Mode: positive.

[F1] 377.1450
377.1447(316) "C17H21N4O6+ precursor" | 359.1329(66) "C17H19N4O5+" | 244.0903(99) | 243.0868(1000) "C12H11N4O2+ from *n1c2nc(=O)[nH]c(=O)c-2nc2cc(C)c(C)cc21" | 233.1629(62) "C14H21N2O+" | 216.0763(90) "C11H10N3O2+" | 200.0805(72) "C11H10N3O+" | 198.0663(65) | 172.0862(223) "C10H10N3+" | 120.0805(87) "C8H10N+"
C17H20N4O6, seen as [M+H]+; assigned to Riboflavin, Cc1cc2nc3c(=O)[nH]c(=O)nc-3n(CC(O)C(O)C(O)CO)c2cc1C. Likely class: Pteridines and derivatives. Estimated probability 0.91. Retention 192 s.
Structure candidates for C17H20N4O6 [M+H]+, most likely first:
- Riboflavin, Cc1cc2nc3c(=O)[nH]c(=O)nc-3n(CC(O)C(O)C(O)CO)c2cc1C, p=91%
- other, p=9%

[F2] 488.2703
260.1582(260) "C11H22N3O4+" | 243.1320(858) "C11H19N2O4+" | 242.1493(993) "C11H20N3O3+" | 211.1061(379) "C10H15N2O3+" | 201.1220(901) "C9H17N2O3+" | 197.1288(737) | 183.1126(1000) "C9H15N2O2+" | 132.1019(259) "C6H14NO2+" | 102.0540(249) "C4H8NO2+" | 101.0703(245) "C4H9N2O+"
C21H38N5O8+; most likely C21H37N5O8 as [M+H]+. No structure assigned. Estimated probability 0.97. Retention 193 s.

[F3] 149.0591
149.0609(171) | 122.0671(141) | 121.0648(271) "C8H9O+" | 108.0521(463) | 107.0484(901) "C7H7O+" | 104.0581(178) | 103.0540(1000) "C8H7+" | 102.0456(183) "C8H6+•" | 92.0579(100) | 91.0531(235) "C7H7+"
Ion formula C9H9O2+; adduct and structure open. Estimated probability 1.00. Retention 201 s.

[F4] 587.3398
357.1759(845) "C15H25N4O6+" | 341.2157(488) | 339.1656(878) "C15H23N4O5+" | 228.1341(339) | 214.1539(432) "C10H20N3O2+" | 211.1076(655) "C10H15N2O3+" | 201.1227(1000) "C9H17N2O3+" | 197.1284(357) "C10H17N2O2+" | 183.1124(724) "C9H15N2O2+" | 101.0702(577) "C4H9N2O+"
C26H47N6O9+; most likely C26H46N6O9 as [M+H]+. No structure assigned. Likely class: Carboxylic acids and derivatives. Estimated probability 0.99. Retention 223 s.

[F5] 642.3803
456.2783(250) "C21H38N5O6+" | 438.2691(295) | 343.1974(687) | 326.1748(253) | 325.1864(675) "C15H25N4O4+" | 242.1488(414) "C11H20N3O3+" | 225.1233(271) "C11H17N2O3+" | 214.1535(295) "C10H20N3O2+" | 197.1270(234) "C10H17N2O2+" | 187.1063(1000) "C8H15N2O3+"
C29H52N7O9+; most likely C29H51N7O9 as [M+H]+. No structure assigned. Estimated probability 0.94. Retention 238 s.

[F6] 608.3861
608.3829(131) "C26H58NO14+ precursor" | 606.2277(154) | 591.3588(265) "C26H55O14+" | 263.1352(180) | 221.1394(189) "C13H19NO2+•" | 177.1105(935) "C8H17O4+ from *CCOCCOCCOCCO" | 166.0895(131) | 136.0742(167) | 133.0861(1000) "C6H13O3+ from *CCOCCOCCO" | 110.0714(171)
C26H54O14, seen as [M+NH4]+; assigned to HO-PEG13-OH, OCCOCCOCCOCCOCCOCCOCCOCCOCCOCCOCCOCCOCCO. Likely class: Organooxygen compounds. Estimated probability 1.00. Retention 244 s.
Structure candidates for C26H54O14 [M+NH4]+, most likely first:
- HO-PEG13-OH, OCCOCCOCCOCCOCCOCCOCCOCCOCCOCCOCCOCCOCCO, p=100%
- other, p=0%

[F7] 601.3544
357.1760(944) "C15H25N4O6+" | 339.1656(787) "C15H23N4O5+" | 229.1158(378) | 214.1532(334) "C10H20N3O2+" | 211.1077(533) "C10H15N2O3+" | 201.1222(1000) "C9H17N2O3+" | 197.1272(380) "C10H17N2O2+" | 183.1111(555) "C9H15N2O2+" | 132.1001(303) | 101.0699(473) "C4H9N2O+"
C27H49N6O9+; most likely C27H48N6O9 as [M+H]+. No structure assigned. Likely class: Carboxylic acids and derivatives. Estimated probability 0.90. Retention 255 s.

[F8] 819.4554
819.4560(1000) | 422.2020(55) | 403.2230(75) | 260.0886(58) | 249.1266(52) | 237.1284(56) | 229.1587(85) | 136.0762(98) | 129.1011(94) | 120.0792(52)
No annotation. Retention 260 s.

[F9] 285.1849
239.1788(1000) "C18H23+" | 211.1467(507) "C16H19+" | 197.1308(582) "C15H17+" | 183.1165(812) "C14H15+" | 169.1008(554) "C13H13+" | 157.1016(526) | 145.1007(595) "C11H13+" | 143.0840(441) "C11H11+" | 131.0851(478) "C10H11+" | 105.0687(484) "C8H9+"
Ion formula C19H25O2+; adduct and structure open. Estimated probability 0.99. Retention 274 s.

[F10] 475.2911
376.2206(60) "C20H30N3O4+" | 307.1273(115) "C15H19N2O5+" | 290.1055(93) | 230.1556(84) | 229.1533(1000) "C11H21N2O3+" | 221.1507(49) | 219.1478(104) "C13H19N2O+" | 138.0906(49) "C8H12NO+" | 124.0771(45) | 120.0798(328) "C8H10N+"
C25H39N4O5+; most likely C25H38N4O5 as [M+H]+. No structure assigned. Estimated probability 0.92. Retention 275 s.
Structure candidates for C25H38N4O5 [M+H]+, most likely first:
- CCC(C)C(NC(=O)C1CCCN1C(=O)C(Cc1ccccc1)NC(=O)C(N)C(C)C)C(=O)O (in silico), p=12%
- CC(C)CC(NC(=O)C1CCCN1C(=O)C(Cc1ccccc1)NC(=O)C(N)C(C)C)C(=O)O (in silico), p=5%
- other, p=83%

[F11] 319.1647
258.1112(71) "C15H16NO3+" | 194.0804(453) "C10H12NO3+" | 176.0704(215) "C10H10NO2+" | 167.0878(113) | 166.0850(537) "C9H12NO2+" | 149.0800(134) | 148.0750(1000) "C9H10NO+" | 135.0666(84) | 134.0600(213) "C8H8NO+" | 106.0654(86) "C7H8N+"
C17H23N2O4+; most likely C17H22N2O4 as [M+H]+. No structure assigned. Estimated probability 0.87. Retention 289 s.

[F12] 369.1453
189.0745(125) | 188.0699(1000) "C11H10NO2+" | 160.0957(77) | 159.0914(307) "C10H11N2+" | 147.0628(99) | 146.0593(289) "C9H8NO+" | 144.0808(152) "C10H10N+" | 132.0818(90) | 124.0485(75) | 123.0431(252) "C7H7O2+"
C20H21N2O5+; most likely C20H20N2O5 as [M+H]+. No structure assigned. Likely class: Carboxylic acids and derivatives. Estimated probability 0.95. Retention 290 s.
Structure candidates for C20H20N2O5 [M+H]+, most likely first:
- O=C(CCc1ccc(O)c(O)c1)NC(Cc1c[nH]c2ccccc12)C(=O)O (in silico), p=20%
- other, p=80%

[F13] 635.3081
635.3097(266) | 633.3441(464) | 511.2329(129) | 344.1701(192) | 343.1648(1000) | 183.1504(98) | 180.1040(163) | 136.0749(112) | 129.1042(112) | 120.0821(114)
Not annotated. Retention 291 s.

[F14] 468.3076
468.3072(274) "C24H42N3O6+ precursor" | 345.1756(37) | 344.1737(153) | 157.0787(65) | 156.0765(1000) "C6H10N3O2+" | 111.0736(33) | 110.0714(590) "C5H8N3+"
C24H42N3O6+; most likely C24H41N3O6 as [M+H]+. No structure assigned. Likely class: Carboxylic acids and derivatives. Estimated probability 0.94. Retention 297 s.

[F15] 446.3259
430.3271(63) | 429.3177(327) | 428.3150(1000) "C27H42NO3+" | 410.3060(34) | 311.1008(34) | 290.0998(61) | 271.2036(36) | 128.0700(121) "C6H10NO2+" | 110.0729(35) | 100.0751(47) "C5H10NO+"
Ion formula C27H44NO4+; adduct and structure open. Likely class: Steroids and steroid derivatives. Estimated probability 1.00. Retention 305 s.

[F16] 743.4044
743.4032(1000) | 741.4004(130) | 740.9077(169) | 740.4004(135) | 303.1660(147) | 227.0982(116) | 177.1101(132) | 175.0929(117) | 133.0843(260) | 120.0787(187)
No confident match or formula. Retention 307 s.

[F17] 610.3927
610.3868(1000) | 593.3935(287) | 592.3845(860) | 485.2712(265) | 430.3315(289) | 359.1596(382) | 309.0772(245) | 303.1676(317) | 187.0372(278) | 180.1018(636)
Unknown. Retention 315 s.

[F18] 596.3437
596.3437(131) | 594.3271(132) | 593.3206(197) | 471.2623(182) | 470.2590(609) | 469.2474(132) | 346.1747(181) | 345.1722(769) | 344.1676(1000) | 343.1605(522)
Not annotated. Retention 327 s.

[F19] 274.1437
274.1416(191) "C16H20NO3+ precursor" | 190.0577(143) | 189.0541(1000) "C11H9O3+" | 171.0436(264) "C11H7O2+" | 161.0591(355) "C10H9O2+" | 147.0435(306) "C9H7O2+" | 143.0484(226) "C10H7O+" | 133.0643(232) "C9H9O+" | 123.0436(220) "C7H7O2+" | 115.0538(333) "C9H7+"
Ion formula C16H20NO3+; adduct and structure open. Estimated probability 1.00. Retention 338 s.

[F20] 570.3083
570.3062(691) "C29H48NO8S+ precursor" | 511.2875(448) | 510.2869(1000) "C27H44NO6S+" | 492.2731(321) | 463.2490(333) "C26H39O5S+" | 430.3292(493) "C27H44NO3+" | 412.3198(927) "C27H42NO2+" | 394.3104(345) | 353.1778(407) "C19H29O4S+" | 255.2104(336) "C19H27+"
C29H48NO8S+; most likely C29H47NO8S as [M+H]+. No structure assigned. Likely class: Steroids and steroid derivatives. Estimated probability 0.91. Retention 338 s.

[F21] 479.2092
479.2080(78) "C28H32ClN2O3+ precursor" | 449.1964(137) "C27H30ClN2O2+" | 269.1358(144) | 268.1323(679) "C17H18NO2+" | 239.1256(195) | 238.1221(1000) "C16H16NO+" | 224.0835(84) "C12H15ClNO+" | 211.1103(169) "C15H15O+" | 210.0886(71) "C8H17ClNO3+" | 182.0956(118) "C13H12N+"
C28H32ClN2O3+; most likely C28H31ClN2O3 as [M+H]+. No structure assigned. Likely class: Benzene and substituted derivatives. Estimated probability 0.98. Retention 348 s.

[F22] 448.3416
448.3402(194) "C27H46NO4+ precursor" | 431.3323(320) | 430.3309(1000) "C27H44NO3+" | 383.2931(93) "C26H39O2+" | 274.2228(90) | 273.2200(401) "C19H29O+" | 255.2104(159) "C19H27+" | 166.0859(68) "C9H12NO2+" | 161.1313(217) "C12H17+" | 156.1022(65)
Ion formula C27H46NO4+; adduct and structure open. Likely class: Steroids and steroid derivatives. Estimated probability 1.00. Retention 354 s.

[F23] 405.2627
371.2542(527) | 369.2414(1000) "C24H33O3+" | 353.2481(602) | 351.2295(468) "C24H31O2+" | 341.2461(598) "C23H33O2+" | 323.2356(564) "C23H31O+" | 213.1621(631) "C16H21+" | 199.1482(485) "C15H19+" | 159.1166(578) "C12H15+" | 145.0991(540)
Ion formula C24H37O5+; adduct and structure open. Likely class: Steroids and steroid derivatives. Estimated probability 1.00. Retention 360 s.
Structure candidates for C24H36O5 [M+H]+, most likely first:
- 2beta,3beta-Dihydroxy-6-oxo-5alpha-chol-7-en-24-oic acid, CC(CCC(=O)O)C1CCC2C3=CC(=O)C4CC(O)C(O)CC4(C)C3CCC21C, p=6%
- 7beta-hydroxy-3,12-dioxo-5beta-cholan-24-oate, CC(CCC(=O)O)C1CCC2C3C(O)CC4CC(=O)CCC4(C)C3CC(=O)C12C, p=6%
- other, p=88%

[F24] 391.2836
356.2649(238) | 355.2630(1000) "C24H35O2+" | 337.2513(193) "C24H33O+" | 213.1629(191) "C16H21+" | 207.1365(124) "C13H19O2+" | 199.1466(139) "C15H19+" | 159.1164(127) "C12H15+" | 147.1156(182) "C11H15+" | 145.1002(178) "C11H13+" | 133.1005(133) "C10H13+"
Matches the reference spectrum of cholic acid. Formula C24H40O5, ion [M+H-H2O]+, structure CC(CCC(=O)O)C1CCC2C3C(O)CC4CC(O)CCC4(C)C3CC(O)C12C. (Lipids and lipid-like molecules / Steroids and steroid derivatives). Retention 363 s.

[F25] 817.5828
391.2827(42) "C24H39O4+" | 374.2766(120) | 373.2732(471) "C24H37O3+" | 357.2682(38) | 356.2656(314) | 355.2623(1000) "C24H35O2+" | 337.2517(64) "C24H33O+" | 245.1546(30)
Ion formula C48H81O10+; adduct and structure open. Likely class: Steroids and steroid derivatives. Estimated probability 1.00. Retention 364 s.
Structure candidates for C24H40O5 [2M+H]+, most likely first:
- cholic acid, CC(CCC(=O)O)C1CCC2C3C(O)CC4CC(O)CCC4(C)C3CC(O)C12C, p=30%
- other, p=70%

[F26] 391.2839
356.2661(193) | 355.2627(1000) "C24H35O2+" | 337.2523(212) "C24H33O+" | 213.1630(255) "C16H21+" | 173.1314(185) "C13H17+" | 161.1323(164) "C12H17+" | 159.1164(143) "C12H15+" | 147.1159(176) "C11H15+" | 145.1007(226) "C11H13+" | 133.1004(155) "C10H13+"
Neutral formula C24H40O5 ([M+H-H2O]+); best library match cholic acid, SMILES CC(CCC(=O)O)C1CCC2C3C(O)CC4CC(O)CCC4(C)C3CC(O)C12C. The spectrum does not separate it from 3a,4b,7a-trihydroxy-5b-cholanoic acid (CC(CCC(=O)O)C1CCC2C3C(O)CC4C(O)C(O)CCC4(C)C3CCC12C). Class: Steroids and steroid derivatives. Retention 365 s.

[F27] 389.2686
371.2581(694) "C24H35O3+" | 355.2621(650) | 353.2471(1000) "C24H33O2+" | 335.2355(713) "C24H31O+" | 317.2247(361) "C24H29+" | 227.1423(355) "C16H19O+" | 199.1477(421) "C15H19+" | 173.1315(439) "C13H17+" | 159.1158(551) "C12H15+" | 145.1006(393) "C11H13+"
Ion formula C24H37O4+; adduct and structure open. Likely class: Steroids and steroid derivatives. Estimated probability 1.00. Retention 369 s.

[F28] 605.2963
587.2839(492) "C33H39N4O6+" | 481.2161(326) | 480.2120(814) | 462.2020(286) | 452.2151(271) "C25H30N3O5+" | 305.1463(192) "C16H21N2O4+" | 303.1678(404) "C17H23N2O3+" | 301.1558(229) | 299.1375(563) "C17H19N2O3+" | 180.1011(1000) "C10H14NO2+"
C33H41N4O7+; most likely C33H40N4O7 as [M+H]+. No structure assigned. Likely class: Tetrapyrroles and derivatives. Estimated probability 0.93. Retention 369 s.

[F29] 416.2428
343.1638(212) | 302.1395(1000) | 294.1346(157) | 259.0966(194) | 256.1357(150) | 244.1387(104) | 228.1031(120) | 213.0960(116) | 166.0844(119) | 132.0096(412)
No confident match or formula. Retention 378 s.

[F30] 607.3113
305.1487(173) "C16H21N2O4+" | 303.1695(371) "C17H23N2O3+" | 293.1856(124) "C16H25N2O3+" | 291.1703(231) "C16H23N2O3+" | 287.1382(174) "C16H19N2O3+" | 273.1586(150) "C16H21N2O2+" | 180.1006(1000) "C10H14NO2+" | 168.1008(206) "C9H14NO2+" | 166.0849(848) "C9H12NO2+" | 148.0742(382) "C9H10NO+"
C33H43N4O7+; most likely C33H42N4O7 as [M+H]+. No structure assigned. Likely class: Tetrapyrroles and derivatives. Estimated probability 0.93. Retention 382 s.

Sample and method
The study covers: Homo sapiens, Rattus norvegicus
Acquired on: maXis
Preparation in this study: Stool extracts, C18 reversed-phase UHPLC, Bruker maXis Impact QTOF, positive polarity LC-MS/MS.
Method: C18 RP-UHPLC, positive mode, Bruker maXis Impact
Material: stool
Project: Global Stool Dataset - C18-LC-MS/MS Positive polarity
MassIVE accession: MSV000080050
